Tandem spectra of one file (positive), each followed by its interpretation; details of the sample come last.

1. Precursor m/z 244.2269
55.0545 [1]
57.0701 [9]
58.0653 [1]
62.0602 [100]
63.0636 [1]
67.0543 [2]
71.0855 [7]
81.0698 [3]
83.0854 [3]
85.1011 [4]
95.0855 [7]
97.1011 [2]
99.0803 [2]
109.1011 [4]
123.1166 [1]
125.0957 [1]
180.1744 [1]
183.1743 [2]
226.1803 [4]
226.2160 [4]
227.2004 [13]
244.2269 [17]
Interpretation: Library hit: N-lauroylethanolamine; C14H29NO2; [M+H]+; N(CCO)C(=O)CCCCCCCCCCC. Branching and double-bond position are not determined by this spectrum. Observed at 5.9 min.
Assigned peaks: m/z 55.0545 C4H7+ (loss of C10H23NO2) | m/z 57.0701 C4H9+ (loss of C10H21NO2) | m/z 62.0602 C2H8NO+ (loss of C12H22O) | m/z 67.0543 C5H7+ (loss of C9H23NO2) | m/z 71.0855 C5H11+ (loss of C9H19NO2) | m/z 81.0698 C6H9+ (loss of C8H21NO2) | m/z 95.0855 C7H11+ (loss of C7H19NO2) | m/z 109.1011 C8H13+ (loss of C6H17NO2) | m/z 183.1743 C12H23O+ (loss of C2H7NO) | m/z 226.2160 C14H28NO+ (loss of H2O) | m/z 227.2004 C14H27O2+ (loss of NH3) | m/z 244.2269 precursor

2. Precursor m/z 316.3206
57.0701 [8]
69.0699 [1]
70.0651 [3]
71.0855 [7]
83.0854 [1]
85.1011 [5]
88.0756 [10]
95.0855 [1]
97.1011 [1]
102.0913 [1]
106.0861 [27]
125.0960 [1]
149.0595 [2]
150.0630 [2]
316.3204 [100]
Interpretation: Ion formula C19H42NO2+; adduct and structure open. Confidence 1.00. Observed at 5.9 min.
Assigned peaks: m/z 57.0701 C4H9+ | m/z 71.0855 C5H11+ | m/z 85.1011 C6H13+ | m/z 316.3204 precursor

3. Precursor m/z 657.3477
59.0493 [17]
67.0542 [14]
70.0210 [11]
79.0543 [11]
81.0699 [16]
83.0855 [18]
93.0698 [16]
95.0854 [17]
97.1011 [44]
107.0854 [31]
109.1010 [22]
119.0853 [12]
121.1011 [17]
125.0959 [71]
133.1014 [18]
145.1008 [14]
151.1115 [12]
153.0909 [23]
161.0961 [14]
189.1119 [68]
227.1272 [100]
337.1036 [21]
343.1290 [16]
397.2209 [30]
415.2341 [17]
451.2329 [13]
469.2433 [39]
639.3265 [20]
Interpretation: C33H53O13+; most likely C33H52O13 as [M+H]+. No structure assigned. Confidence 0.90. Observed at 5.9 min.
Assigned peaks: m/z 59.0493 C3H7O+ | m/z 67.0542 C5H7+ | m/z 79.0543 C6H7+ | m/z 81.0699 C6H9+ | m/z 83.0855 C6H11+ | m/z 93.0698 C7H9+ | m/z 95.0854 C7H11+ | m/z 97.1011 C7H13+ | m/z 107.0854 C8H11+ | m/z 109.1010 C8H13+ | m/z 119.0853 C9H11+ | m/z 121.1011 C9H13+ | m/z 125.0959 C8H13O+ | m/z 133.1014 C10H13+ | m/z 145.1008 C11H13+ | m/z 151.1115 C10H15O+ | m/z 153.0909 C9H13O2+ | m/z 161.0961 C11H13O+ | m/z 189.1119 C9H17O4+ | m/z 227.1272 C12H19O4+ | m/z 397.2209 C21H33O7+ | m/z 451.2329 C24H35O8+ | m/z 469.2433 C24H37O9+ (loss of C9H16O4)

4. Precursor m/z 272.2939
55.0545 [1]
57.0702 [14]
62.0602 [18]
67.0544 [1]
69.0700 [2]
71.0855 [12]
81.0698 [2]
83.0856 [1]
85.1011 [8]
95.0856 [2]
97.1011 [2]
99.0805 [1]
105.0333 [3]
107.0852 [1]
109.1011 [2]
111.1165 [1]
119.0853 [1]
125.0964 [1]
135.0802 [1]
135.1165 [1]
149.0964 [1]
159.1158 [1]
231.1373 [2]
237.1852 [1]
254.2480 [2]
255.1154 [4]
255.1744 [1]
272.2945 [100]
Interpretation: C17H38NO+; most likely C17H37NO as [M+H]+. No structure assigned. Confidence 0.95. Observed at 6.0 min.
Assigned peaks: m/z 57.0702 C4H9+ | m/z 62.0602 C2H8NO+ | m/z 69.0700 C5H9+ | m/z 71.0855 C5H11+ | m/z 81.0698 C6H9+ (loss of C11H29NO) | m/z 83.0856 C6H11+ (loss of C11H27NO) | m/z 85.1011 C6H13+ (loss of C11H25NO) | m/z 95.0856 C7H11+ (loss of C10H27NO) | m/z 97.1011 C7H13+ (loss of C10H25NO) | m/z 109.1011 C8H13+ (loss of C9H25NO) | m/z 272.2945 precursor

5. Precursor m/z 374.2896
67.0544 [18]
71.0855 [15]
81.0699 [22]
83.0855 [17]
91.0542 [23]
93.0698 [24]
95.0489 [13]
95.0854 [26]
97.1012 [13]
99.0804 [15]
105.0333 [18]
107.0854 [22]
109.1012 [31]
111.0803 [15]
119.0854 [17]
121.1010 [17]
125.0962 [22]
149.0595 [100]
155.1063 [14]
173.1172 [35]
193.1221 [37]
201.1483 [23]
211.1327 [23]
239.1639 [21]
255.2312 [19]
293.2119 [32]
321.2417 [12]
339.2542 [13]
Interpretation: Ion formula C20H40NO5+; adduct and structure open. This ion alone may not settle the call. Confidence 0.94. Observed at 6.1 min.
Assigned peaks: m/z 67.0544 C5H7+ | m/z 71.0855 C5H11+ | m/z 81.0699 C6H9+ | m/z 83.0855 C6H11+ | m/z 91.0542 C7H7+ | m/z 93.0698 C7H9+ | m/z 95.0489 C6H7O+ | m/z 95.0854 C7H11+ | m/z 97.1012 C7H13+ | m/z 99.0804 C6H11O+ | m/z 105.0333 C7H5O+ | m/z 107.0854 C8H11+ | m/z 109.1012 C8H13+ | m/z 111.0803 C7H11O+ | m/z 119.0854 C9H11+ | m/z 121.1010 C9H13+ | m/z 125.0962 C8H13O+ | m/z 149.0595 C9H9O2+ | m/z 155.1063 C9H15O2+ | m/z 173.1172 C9H17O3+ | m/z 193.1221 C12H17O2+ (loss of C8H23NO3) | m/z 201.1483 C11H21O3+ (loss of C9H19NO2) | m/z 255.2312 C16H31O2+ (loss of C4H9NO3) | m/z 321.2417 C20H33O3+ (loss of 2 H2O + NH3)

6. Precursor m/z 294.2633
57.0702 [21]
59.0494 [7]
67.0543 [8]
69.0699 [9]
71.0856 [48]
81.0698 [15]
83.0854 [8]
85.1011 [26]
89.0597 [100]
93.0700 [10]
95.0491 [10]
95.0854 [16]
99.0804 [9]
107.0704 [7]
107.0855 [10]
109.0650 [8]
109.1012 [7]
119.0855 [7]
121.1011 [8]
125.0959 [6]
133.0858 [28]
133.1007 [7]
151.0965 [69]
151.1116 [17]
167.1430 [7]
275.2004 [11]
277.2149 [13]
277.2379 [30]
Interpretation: C15H36NO4+; most likely C15H32O4 as [M+NH4]+. No structure assigned. Likely class: Organooxygen compounds. Confidence 0.98. Observed at 6.1 min.
Assigned peaks: m/z 57.0702 C4H9+ | m/z 59.0494 C3H7O+ | m/z 67.0543 C5H7+ | m/z 69.0699 C5H9+ | m/z 71.0856 C5H11+ | m/z 81.0698 C6H9+ | m/z 83.0854 C6H11+ | m/z 85.1011 C6H13+ | m/z 93.0700 C7H9+ | m/z 95.0491 C6H7O+ (loss of C9H29NO3) | m/z 95.0854 C7H11+ (loss of C8H25NO4) | m/z 99.0804 C6H11O+ (loss of C9H25NO3) | m/z 107.0704 C4H11O3+ (loss of C11H25NO) | m/z 107.0855 C8H11+ (loss of C7H25NO4) | m/z 109.0650 C7H9O+ (loss of C8H27NO3) | m/z 109.1012 C8H13+ (loss of C7H23NO4) | m/z 119.0855 C9H11+ (loss of C6H25NO4) | m/z 121.1011 C9H13+ (loss of C6H23NO4) | m/z 125.0959 C8H13O+ (loss of C7H23NO3) | m/z 133.1007 C10H13+ (loss of C5H23NO4) | m/z 151.0965 C6H15O4+ (loss of C9H21N) | m/z 151.1116 C10H15O+ (loss of C5H21NO3) | m/z 277.2379 C15H33O4+ (loss of NH3)
Possible structures for C15H32O4 [M+NH4]+ (probability): 44% 2-[2-(2-nonoxyethoxy)ethoxy]ethanol, CCCCCCCCCOCCOCCOCCO | 3% 2-[2-[2-(6-methyloctoxy)ethoxy]ethoxy]ethanol, CCC(C)CCCCCOCCOCCOCCO | 53% not listed

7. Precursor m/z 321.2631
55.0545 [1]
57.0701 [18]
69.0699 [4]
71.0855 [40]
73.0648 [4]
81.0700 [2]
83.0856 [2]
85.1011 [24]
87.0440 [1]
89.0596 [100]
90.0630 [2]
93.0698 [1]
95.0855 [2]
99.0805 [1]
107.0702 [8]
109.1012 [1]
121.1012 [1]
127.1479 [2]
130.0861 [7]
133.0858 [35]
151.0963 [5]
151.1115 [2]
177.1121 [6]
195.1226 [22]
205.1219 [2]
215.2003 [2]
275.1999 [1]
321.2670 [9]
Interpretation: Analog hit: 3,6,9,12-Tetraoxatetracosan-1-ol | CCCCCCCCCCCCOCCOCCOCCOCCO | [M+H]+ | delta -42.0470 | -C3H6. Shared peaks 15, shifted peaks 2. Ion C17H37O5+, neutral C17H36O5. Most simply C3H6 fewer (shorter chain), position undetermined. The link is tentative. Observed at 6.1 min.
Assigned peaks: m/z 55.0545 C4H7+ | m/z 57.0701 C4H9+ | m/z 69.0699 C5H9+ | m/z 71.0855 C5H11+ | m/z 73.0648 C4H9O+ | m/z 83.0856 C6H11+ | m/z 85.1011 C6H13+ | m/z 87.0440 C4H7O2+ | m/z 107.0702 C4H11O3+ | m/z 127.1479 C9H19+ (loss of C8H18O5) | m/z 151.0963 C6H15O4+ (loss of C11H22O) | m/z 195.1226 C8H19O5+ (loss of C9H18) | m/z 215.2003 C13H27O2+ (loss of C4H10O3) | m/z 321.2670 precursor

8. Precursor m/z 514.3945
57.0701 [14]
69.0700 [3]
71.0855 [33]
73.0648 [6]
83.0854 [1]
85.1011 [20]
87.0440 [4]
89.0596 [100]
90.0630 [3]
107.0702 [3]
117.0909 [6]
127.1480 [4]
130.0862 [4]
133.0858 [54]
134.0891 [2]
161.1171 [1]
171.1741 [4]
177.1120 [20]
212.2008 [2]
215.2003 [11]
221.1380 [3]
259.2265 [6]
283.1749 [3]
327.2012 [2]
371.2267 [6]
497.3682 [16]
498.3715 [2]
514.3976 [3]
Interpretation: C25H56NO9+; most likely C25H52O9 as [M+NH4]+. No structure assigned. Likely class: Organooxygen compounds. Confidence 0.95. Observed at 6.1 min.
Assigned peaks: m/z 57.0701 C4H9+ | m/z 71.0855 C5H11+ | m/z 73.0648 C4H9O+ | m/z 85.1011 C6H13+ | m/z 87.0440 C4H7O2+ | m/z 89.0596 C4H9O2+ | m/z 117.0909 C6H13O2+ | m/z 133.0858 C6H13O3+ | m/z 177.1120 C8H17O4+ | m/z 215.2003 C13H27O2+ | m/z 259.2265 C15H31O3+ | m/z 371.2267 C16H35O9+ (loss of C9H21N) | m/z 497.3682 C25H53O9+ (loss of NH3) | m/z 514.3976 precursor
Possible structures for C25H52O9 [M+NH4]+ (probability): 46% CCCCCCCCCOCCOCCOCCOCCOCCOCCOCCOCCO | 3% CC(C)CCCCCCOCCOCCOCCOCCOCCOCCOCCOCCO (in silico) | 51% not listed

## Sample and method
Source given for the study: built environment
Acquired on: Q Exactive
Study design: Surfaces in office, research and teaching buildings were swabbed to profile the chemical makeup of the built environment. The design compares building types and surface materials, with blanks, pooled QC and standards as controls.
Material: cloth surface swab
Extract: 50% ethanol
Method: C18 positive ESI Q Exactive Plus
Surface location: floor_by_exit
Setting: office building
Data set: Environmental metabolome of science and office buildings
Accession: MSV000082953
